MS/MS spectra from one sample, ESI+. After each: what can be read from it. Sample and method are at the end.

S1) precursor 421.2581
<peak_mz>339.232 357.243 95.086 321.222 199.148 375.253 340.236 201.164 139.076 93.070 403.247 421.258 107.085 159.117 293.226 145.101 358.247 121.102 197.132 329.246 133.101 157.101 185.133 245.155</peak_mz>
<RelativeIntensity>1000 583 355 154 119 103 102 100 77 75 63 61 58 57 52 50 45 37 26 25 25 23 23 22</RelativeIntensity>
<label>"C23H31O2+" "C23H33O3+" "C7H11+" "C23H29O+" "C15H19+" "C23H35O4+" "" "C15H21+" "C8H11O2+" "C7H9+" "C24H35O5+" "C24H37O6+ (precursor)" "C8H11+" "C12H15+" "C22H29+" "C11H13+" "" "C9H13+" "C15H17+" "" "C10H13+" "C12H13+" "C14H17+" "C16H21O2+"</label>
Assignment: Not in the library, but it fragments like Digitoxigenin (CC12CCC(O)CC1CCC1C2CCC2(C)C(C3=CC(=O)OC3)CCC12O) offset by +46.0055 = +CH2O2. So [M+H]+ of C24H36O6. The link is tentative. Retention 5.1 min.

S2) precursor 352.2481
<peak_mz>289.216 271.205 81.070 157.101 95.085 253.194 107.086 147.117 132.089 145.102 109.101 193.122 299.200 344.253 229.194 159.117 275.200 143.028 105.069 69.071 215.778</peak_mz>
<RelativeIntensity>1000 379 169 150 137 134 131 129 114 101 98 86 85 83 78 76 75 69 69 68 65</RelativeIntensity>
<label>"C19H29O2+" "C19H27O+" "C6H9+" "C12H13+" "C7H11+" "C19H25+" "C8H11+" "C11H15+" "" "C11H13+" "C8H13+" "C12H17O2+" "C20H27O2+" "" "" "C12H15+" "C18H27O2+" "" "C8H9+" "C5H9+" ""</label>
Assignment: C20H34NO4+; most likely C20H30O4 as [M+NH4]+. No structure assigned. (p = 0.93). Retention 5.0 min.

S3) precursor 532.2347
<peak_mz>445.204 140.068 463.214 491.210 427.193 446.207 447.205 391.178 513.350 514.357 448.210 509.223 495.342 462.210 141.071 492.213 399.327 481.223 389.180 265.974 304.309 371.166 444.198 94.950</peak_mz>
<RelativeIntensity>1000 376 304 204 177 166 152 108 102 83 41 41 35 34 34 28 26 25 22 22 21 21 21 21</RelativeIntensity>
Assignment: Unassigned. Retention 5.2 min.

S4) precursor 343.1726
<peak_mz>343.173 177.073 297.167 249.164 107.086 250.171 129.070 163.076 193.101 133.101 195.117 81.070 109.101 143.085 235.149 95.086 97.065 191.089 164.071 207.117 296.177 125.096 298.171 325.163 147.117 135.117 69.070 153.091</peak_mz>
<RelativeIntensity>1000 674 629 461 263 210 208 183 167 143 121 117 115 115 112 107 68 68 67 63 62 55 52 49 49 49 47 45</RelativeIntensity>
<label>"C21H27O2S+ (precursor)" "C11H13S+" "C20H25S+" "C19H21+" "C8H11+" "C19H22+•" "C10H9+" "C10H11O2+" "C15H13+" "C10H13+" "C15H15+" "C6H9+" "C8H13+" "C11H11+" "C18H19+" "C7H11+" "C6H9O+" "C12H15S+" "" "C16H15+" "" "C8H13O+" "" "C21H25OS+" "C11H15+" "C10H15+" "C5H9+" "C9H13O2+"</label>
Assignment: Tentative composition C21H27O2S+. (p = 0.58). Retention 4.8 min.

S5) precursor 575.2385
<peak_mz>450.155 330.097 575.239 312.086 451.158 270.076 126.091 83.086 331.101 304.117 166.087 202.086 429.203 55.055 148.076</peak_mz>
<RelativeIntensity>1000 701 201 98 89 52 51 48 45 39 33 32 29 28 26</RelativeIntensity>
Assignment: No annotation. Retention 5.0 min.

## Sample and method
Organism: Rattus norvegicus
Acquired on: maXis
Run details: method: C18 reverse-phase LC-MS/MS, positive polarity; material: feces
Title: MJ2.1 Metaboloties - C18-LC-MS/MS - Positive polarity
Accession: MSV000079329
